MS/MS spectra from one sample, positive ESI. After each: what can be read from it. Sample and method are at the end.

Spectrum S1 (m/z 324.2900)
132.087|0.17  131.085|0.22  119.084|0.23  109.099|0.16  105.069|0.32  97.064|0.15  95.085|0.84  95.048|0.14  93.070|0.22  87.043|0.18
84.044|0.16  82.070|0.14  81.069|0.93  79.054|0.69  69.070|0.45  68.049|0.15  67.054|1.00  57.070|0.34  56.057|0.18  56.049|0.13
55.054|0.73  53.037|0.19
Composition C20H38NO2+; not identified further. (p = 1.00). Eluted at 1.1 min.
Assigned peaks: m/z 55.054 C4H7+; m/z 56.049 C3H6N+; m/z 57.070 C4H9+; m/z 67.054 C5H7+; m/z 68.049 C4H6N+; m/z 69.070 C5H9+; m/z 79.054 C6H7+; m/z 81.069 C6H9+; m/z 84.044 C4H6NO+; m/z 93.070 C7H9+; m/z 95.085 C7H11+; m/z 97.064 C6H9O+; m/z 131.085 C10H11+

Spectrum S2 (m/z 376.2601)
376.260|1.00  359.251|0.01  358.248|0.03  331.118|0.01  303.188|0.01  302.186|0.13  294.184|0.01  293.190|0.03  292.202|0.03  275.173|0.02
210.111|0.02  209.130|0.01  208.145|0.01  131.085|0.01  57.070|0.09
Composition C21H34N3O3+; not identified further. Class: Benzene and substituted derivatives. (p = 0.93). Eluted at 1.1 min.
Assigned peaks: m/z 57.070 C4H9+; m/z 131.085 C10H11+; m/z 208.145 C11H18N3O+; m/z 292.202 C16H26N3O2+; m/z 302.186 C17H24N3O2+; m/z 358.248 C21H32N3O2+; m/z 376.260 C21H34N3O3+ (precursor)

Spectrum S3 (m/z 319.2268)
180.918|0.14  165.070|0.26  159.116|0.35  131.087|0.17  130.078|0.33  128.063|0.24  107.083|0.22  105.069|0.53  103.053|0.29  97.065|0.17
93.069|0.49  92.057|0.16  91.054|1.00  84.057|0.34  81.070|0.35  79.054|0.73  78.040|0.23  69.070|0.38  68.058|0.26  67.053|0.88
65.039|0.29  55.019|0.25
Likely formula C20H30O3 ([M+H]+, ion C20H31O3+). (p = 0.85). Eluted at 1.6 min.
Assigned peaks: m/z 55.019 C3H3O+; m/z 65.039 C5H5+; m/z 67.053 C5H7+; m/z 69.070 C5H9+; m/z 79.054 C6H7+; m/z 81.070 C6H9+; m/z 91.054 C7H7+; m/z 93.069 C7H9+; m/z 97.065 C6H9O+; m/z 103.053 C8H7+; m/z 105.069 C8H9+; m/z 130.078 C10H10+•; m/z 165.070 C13H9+

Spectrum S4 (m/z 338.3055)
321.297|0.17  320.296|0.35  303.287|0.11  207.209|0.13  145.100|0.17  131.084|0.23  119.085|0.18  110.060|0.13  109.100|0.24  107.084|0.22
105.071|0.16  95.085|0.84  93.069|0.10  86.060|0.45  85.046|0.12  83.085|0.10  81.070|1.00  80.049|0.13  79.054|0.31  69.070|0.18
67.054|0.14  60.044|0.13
Likely formula C21H39NO2 ([M+H]+, ion C21H40NO2+). (p = 0.83). Eluted at 1.7 min.
Assigned peaks: m/z 60.044 C2H6NO+; m/z 67.054 C5H7+; m/z 69.070 C5H9+; m/z 79.054 C6H7+; m/z 80.049 C5H6N+; m/z 81.070 C6H9+; m/z 83.085 C6H11+; m/z 86.060 C4H8NO+; m/z 95.085 C7H11+; m/z 109.100 C8H13+; m/z 110.060 C6H8NO+; m/z 119.085 C9H11+; m/z 320.296 C21H38NO+

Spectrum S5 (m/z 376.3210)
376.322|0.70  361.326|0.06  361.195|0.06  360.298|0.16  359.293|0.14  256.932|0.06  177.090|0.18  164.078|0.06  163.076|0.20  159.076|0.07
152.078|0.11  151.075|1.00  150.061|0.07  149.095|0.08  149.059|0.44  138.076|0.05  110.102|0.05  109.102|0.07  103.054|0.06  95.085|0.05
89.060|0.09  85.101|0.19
Composition C24H42NO2+; not identified further. (p = 1.00). Eluted at 1.9 min.
Assigned peaks: m/z 85.101 C6H13+; m/z 95.085 C7H11+; m/z 103.054 C8H7+; m/z 109.102 C8H13+; m/z 149.059 C9H9O2+; m/z 151.075 C9H11O2+; m/z 163.076 C10H11O2+; m/z 177.090 C11H13O2+; m/z 359.293 C24H39O2+; m/z 376.322 C24H42NO2+ (precursor)

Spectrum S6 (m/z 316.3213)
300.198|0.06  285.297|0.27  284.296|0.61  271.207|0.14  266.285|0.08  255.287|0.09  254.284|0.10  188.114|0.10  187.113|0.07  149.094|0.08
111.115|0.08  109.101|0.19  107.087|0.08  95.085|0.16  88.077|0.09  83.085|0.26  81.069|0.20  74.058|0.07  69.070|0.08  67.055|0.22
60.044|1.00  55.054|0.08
Likely formula C19H41NO2 ([M+H]+, ion C19H42NO2+). (p = 0.95). Eluted at 2.3 min.
Assigned peaks: m/z 55.054 C4H7+; m/z 60.044 C2H6NO+; m/z 67.055 C5H7+; m/z 69.070 C5H9+; m/z 81.069 C6H9+; m/z 83.085 C6H11+; m/z 95.085 C7H11+; m/z 109.101 C8H13+; m/z 254.284 C17H36N+; m/z 266.285 C18H36N+

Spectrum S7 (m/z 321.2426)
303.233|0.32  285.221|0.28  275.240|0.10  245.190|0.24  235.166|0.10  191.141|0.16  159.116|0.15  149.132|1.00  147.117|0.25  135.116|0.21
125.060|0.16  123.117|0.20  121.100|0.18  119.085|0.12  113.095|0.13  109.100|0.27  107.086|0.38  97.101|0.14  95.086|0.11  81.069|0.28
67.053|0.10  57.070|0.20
Composition C20H33O3+; not identified further. (p = 1.00). Eluted at 2.4 min.
Assigned peaks: m/z 57.070 C4H9+; m/z 67.053 C5H7+; m/z 95.086 C7H11+; m/z 97.101 C7H13+; m/z 107.086 C8H11+; m/z 119.085 C9H11+; m/z 123.117 C9H15+; m/z 125.060 C7H9O2+; m/z 147.117 C11H15+; m/z 149.132 C11H17+; m/z 159.116 C12H15+; m/z 245.190 C17H25O+; m/z 285.221 C20H29O+; m/z 303.233 C20H31O2+

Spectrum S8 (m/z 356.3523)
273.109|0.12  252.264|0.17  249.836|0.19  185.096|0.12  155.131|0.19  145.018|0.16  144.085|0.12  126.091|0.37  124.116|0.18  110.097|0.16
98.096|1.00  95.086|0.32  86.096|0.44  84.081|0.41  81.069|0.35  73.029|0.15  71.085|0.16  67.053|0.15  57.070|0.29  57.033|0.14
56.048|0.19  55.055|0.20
Composition C22H46NO2+; not identified further. (p = 0.98). Eluted at 2.9 min.
Assigned peaks: m/z 55.055 C4H7+; m/z 57.033 C3H5O+; m/z 57.070 C4H9+; m/z 71.085 C5H11+; m/z 73.029 C3H5O2+; m/z 81.069 C6H9+; m/z 95.086 C7H11+

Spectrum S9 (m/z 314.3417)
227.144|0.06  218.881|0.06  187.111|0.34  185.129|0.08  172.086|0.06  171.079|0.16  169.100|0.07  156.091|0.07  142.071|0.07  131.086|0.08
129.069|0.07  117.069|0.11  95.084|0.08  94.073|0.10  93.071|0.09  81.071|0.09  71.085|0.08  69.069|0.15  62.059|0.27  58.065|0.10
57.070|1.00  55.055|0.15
Composition C20H44NO+; not identified further. (p = 0.91). Eluted at 3.8 min.
Assigned peaks: m/z 55.055 C4H7+; m/z 57.070 C4H9+; m/z 58.065 C3H8N+; m/z 69.069 C5H9+; m/z 71.085 C5H11+; m/z 81.071 C6H9+

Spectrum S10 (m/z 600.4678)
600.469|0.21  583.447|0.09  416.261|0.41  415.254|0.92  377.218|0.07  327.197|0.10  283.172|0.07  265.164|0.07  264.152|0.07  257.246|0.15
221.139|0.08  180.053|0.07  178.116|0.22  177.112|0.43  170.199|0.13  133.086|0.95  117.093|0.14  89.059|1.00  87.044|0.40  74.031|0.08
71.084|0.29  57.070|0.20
C30H62O10, [M+NH4]+: Polidocanol or an isomer (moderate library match). CCCCCCCCCCCCOCCOCCOCCOCCOCCOCCOCCOCCOCCO Chain isomers are possible. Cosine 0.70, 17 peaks. Eluted at 4.4 min.
Assigned peaks: m/z 57.070 C4H9+; m/z 87.044 C4H7O2+; m/z 89.059 C4H9O2+; m/z 133.086 C6H13O3+; m/z 177.112 C8H17O4+; m/z 221.139 C10H21O5+; m/z 257.246 C16H33O2+; m/z 265.164 C12H25O6+; m/z 415.254 C18H39O10+; m/z 600.469 C30H66NO10+ (precursor)

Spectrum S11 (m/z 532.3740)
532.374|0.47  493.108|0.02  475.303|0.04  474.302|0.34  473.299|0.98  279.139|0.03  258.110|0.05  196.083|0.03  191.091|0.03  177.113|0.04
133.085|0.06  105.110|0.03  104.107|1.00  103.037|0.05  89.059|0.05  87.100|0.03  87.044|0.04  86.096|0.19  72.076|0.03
C26H56NO6P, seen as [M+Na]+: LPC O-18:0. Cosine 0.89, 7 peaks. Eluted at 4.7 min.
Assigned peaks: m/z 86.096 C5H12N+; m/z 104.107 C5H14NO+; m/z 473.299 C23H47NaO6P+; m/z 532.374 C26H56NNaO6P+ (precursor)

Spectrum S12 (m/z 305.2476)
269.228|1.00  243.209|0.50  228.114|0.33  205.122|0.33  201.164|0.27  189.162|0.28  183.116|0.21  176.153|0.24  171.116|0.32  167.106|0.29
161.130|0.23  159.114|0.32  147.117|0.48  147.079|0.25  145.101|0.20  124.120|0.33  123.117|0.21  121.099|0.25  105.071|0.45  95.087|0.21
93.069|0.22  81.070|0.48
Composition C20H33O2+; not identified further. (p = 1.00). Eluted at 4.9 min.
Candidates for C20H32O2 [M+H]+, with the chance of each: Drostanolone, CC1CC2(C)C(CCC3C4CCC(O)C4(C)CCC32)CC1=O 0.11; none of these 0.89
Assigned peaks: m/z 81.070 C6H9+; m/z 93.069 C7H9+; m/z 105.071 C8H9+; m/z 123.117 C9H15+; m/z 145.101 C11H13+; m/z 147.117 C11H15+; m/z 167.106 C10H15O2+; m/z 201.164 C15H21+; m/z 205.122 C13H17O2+; m/z 269.228 C20H29+

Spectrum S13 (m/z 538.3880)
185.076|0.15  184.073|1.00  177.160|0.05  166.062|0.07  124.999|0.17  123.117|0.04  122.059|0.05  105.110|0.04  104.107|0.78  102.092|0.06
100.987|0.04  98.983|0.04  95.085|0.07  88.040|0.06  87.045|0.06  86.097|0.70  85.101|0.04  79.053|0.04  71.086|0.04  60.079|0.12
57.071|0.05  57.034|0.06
[M+H]+ of LPC 19:0, C27H56NO7P (rule-based lipid annotation). The spectrum gives chain length, not branching or attachment site. Eluted at 5.1 min.
Assigned peaks: m/z 57.034 C3H5O+; m/z 57.071 C4H9+; m/z 71.086 C5H11+; m/z 86.097 C5H12N+; m/z 87.045 C4H7O2+; m/z 88.040 C3H6NO2+; m/z 95.085 C7H11+; m/z 98.983 H4O4P+; m/z 102.092 C5H12NO+; m/z 104.107 C5H14NO+; m/z 123.117 C9H15+; m/z 124.999 C2H6O4P+

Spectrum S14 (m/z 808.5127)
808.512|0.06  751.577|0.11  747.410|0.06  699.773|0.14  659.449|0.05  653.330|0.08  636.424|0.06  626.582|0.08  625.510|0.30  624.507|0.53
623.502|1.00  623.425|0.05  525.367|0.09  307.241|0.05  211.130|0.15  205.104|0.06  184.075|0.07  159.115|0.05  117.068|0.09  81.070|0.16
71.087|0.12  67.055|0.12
[M+H]+ of PS 38:6, C44H74NO10P (rule-based lipid annotation). Eluted at 5.7 min.
Assigned peaks: m/z 67.055 C5H7+; m/z 81.070 C6H9+; m/z 623.425 C32H64O9P+; m/z 636.424 C32H63NO9P+; m/z 808.512 C44H75NO10P+ (precursor)

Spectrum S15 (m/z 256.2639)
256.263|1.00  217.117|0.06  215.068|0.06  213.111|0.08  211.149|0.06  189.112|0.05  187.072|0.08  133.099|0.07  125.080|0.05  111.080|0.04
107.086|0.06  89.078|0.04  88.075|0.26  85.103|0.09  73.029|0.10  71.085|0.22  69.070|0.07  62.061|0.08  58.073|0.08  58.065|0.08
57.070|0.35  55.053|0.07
Likely formula C16H33NO ([M+H]+, ion C16H34NO+). (p = 0.96). Eluted at 6.0 min.
Assigned peaks: m/z 57.070 C4H9+; m/z 58.065 C3H8N+; m/z 69.070 C5H9+; m/z 71.085 C5H11+; m/z 88.075 C4H10NO+; m/z 107.086 C8H11+; m/z 111.080 C7H11O+; m/z 256.263 C16H34NO+ (precursor)

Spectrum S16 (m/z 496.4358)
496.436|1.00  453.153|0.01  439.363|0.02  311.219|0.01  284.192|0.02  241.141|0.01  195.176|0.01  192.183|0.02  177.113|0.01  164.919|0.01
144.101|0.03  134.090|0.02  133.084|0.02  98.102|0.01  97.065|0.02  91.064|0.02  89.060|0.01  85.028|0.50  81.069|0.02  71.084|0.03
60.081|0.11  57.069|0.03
[M+H]+ of CAR 23:1, C30H57NO4 (rule-based lipid annotation). The chain is known only by its carbons and double bonds. Eluted at 6.4 min.
Assigned peaks: m/z 57.069 C4H9+; m/z 60.081 C3H10N+; m/z 81.069 C6H9+; m/z 85.028 C4H5O2+; m/z 144.101 C7H14NO2+; m/z 496.436 C30H58NO4+ (precursor)

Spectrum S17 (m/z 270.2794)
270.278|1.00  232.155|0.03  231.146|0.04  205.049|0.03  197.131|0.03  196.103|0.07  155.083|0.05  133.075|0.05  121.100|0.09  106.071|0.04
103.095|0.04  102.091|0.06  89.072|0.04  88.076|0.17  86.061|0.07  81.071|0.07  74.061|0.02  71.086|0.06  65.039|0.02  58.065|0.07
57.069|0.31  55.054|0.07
Likely formula C17H35NO ([M+H]+, ion C17H36NO+). (p = 0.98). Eluted at 6.4 min.
Candidates for C17H35NO [M+H]+, with the chance of each: 4-tridecylmorpholine, CCCCCCCCCCCCCN1CCOCC1 0.46; 4-(10-methyldodecyl)morpholine, CCC(C)CCCCCCCCCN1CCOCC1 0.05; 4-(11-methyldodecyl)morpholine, CC(C)CCCCCCCCCCN1CCOCC1 0.04; none of these 0.45
Assigned peaks: m/z 55.054 C4H7+; m/z 57.069 C4H9+; m/z 58.065 C3H8N+; m/z 65.039 C5H5+; m/z 71.086 C5H11+; m/z 81.071 C6H9+; m/z 86.061 C4H8NO+; m/z 88.076 C4H10NO+; m/z 102.091 C5H12NO+; m/z 270.278 C17H36NO+ (precursor)

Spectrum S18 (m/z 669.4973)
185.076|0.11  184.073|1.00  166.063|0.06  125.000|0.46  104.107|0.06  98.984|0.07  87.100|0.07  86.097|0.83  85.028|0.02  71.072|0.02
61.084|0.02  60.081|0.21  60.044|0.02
Lipid SM 32:4;O2 (C37H69N2O6P, [M+H]+); chains and positions are not fixed. (p = 0.91). Eluted at 6.6 min.
Assigned peaks: m/z 60.081 C3H10N+; m/z 86.097 C5H12N+; m/z 98.984 H4O4P+; m/z 104.107 C5H14NO+; m/z 125.000 C2H6O4P+; m/z 166.063 C5H13NO3P+

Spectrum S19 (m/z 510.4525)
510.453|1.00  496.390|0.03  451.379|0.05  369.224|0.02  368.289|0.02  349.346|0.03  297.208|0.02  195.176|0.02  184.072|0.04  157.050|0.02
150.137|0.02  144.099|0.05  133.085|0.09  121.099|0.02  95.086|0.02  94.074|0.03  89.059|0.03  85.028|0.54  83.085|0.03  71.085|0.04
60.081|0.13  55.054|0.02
CAR 24:1, C31H59NO4, [M+H]+; acylcarnitine by its class-specific fragments. Eluted at 6.7 min.
Assigned peaks: m/z 60.081 C3H10N+; m/z 71.085 C5H11+; m/z 83.085 C6H11+; m/z 85.028 C4H5O2+; m/z 157.050 C7H9O4+; m/z 349.346 C24H45O+; m/z 451.379 C28H51O4+; m/z 510.453 C31H60NO4+ (precursor)

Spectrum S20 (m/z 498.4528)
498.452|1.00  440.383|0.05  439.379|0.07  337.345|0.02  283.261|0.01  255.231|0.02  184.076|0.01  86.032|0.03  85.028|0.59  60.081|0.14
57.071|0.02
CAR 23:0, C30H59NO4, [M+H]+; acylcarnitine by its class-specific fragments. Eluted at 6.9 min.
Assigned peaks: m/z 60.081 C3H10N+; m/z 85.028 C4H5O2+; m/z 439.379 C27H51O4+; m/z 498.452 C30H60NO4+ (precursor)

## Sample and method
Species: Tunicata
Acquired on: 6545 Q-TOF LC/MS
Preparation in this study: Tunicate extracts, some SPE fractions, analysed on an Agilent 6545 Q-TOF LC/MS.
Material: tunicate
Method: Agilent 6545 Q-TOF LC/MS
Title: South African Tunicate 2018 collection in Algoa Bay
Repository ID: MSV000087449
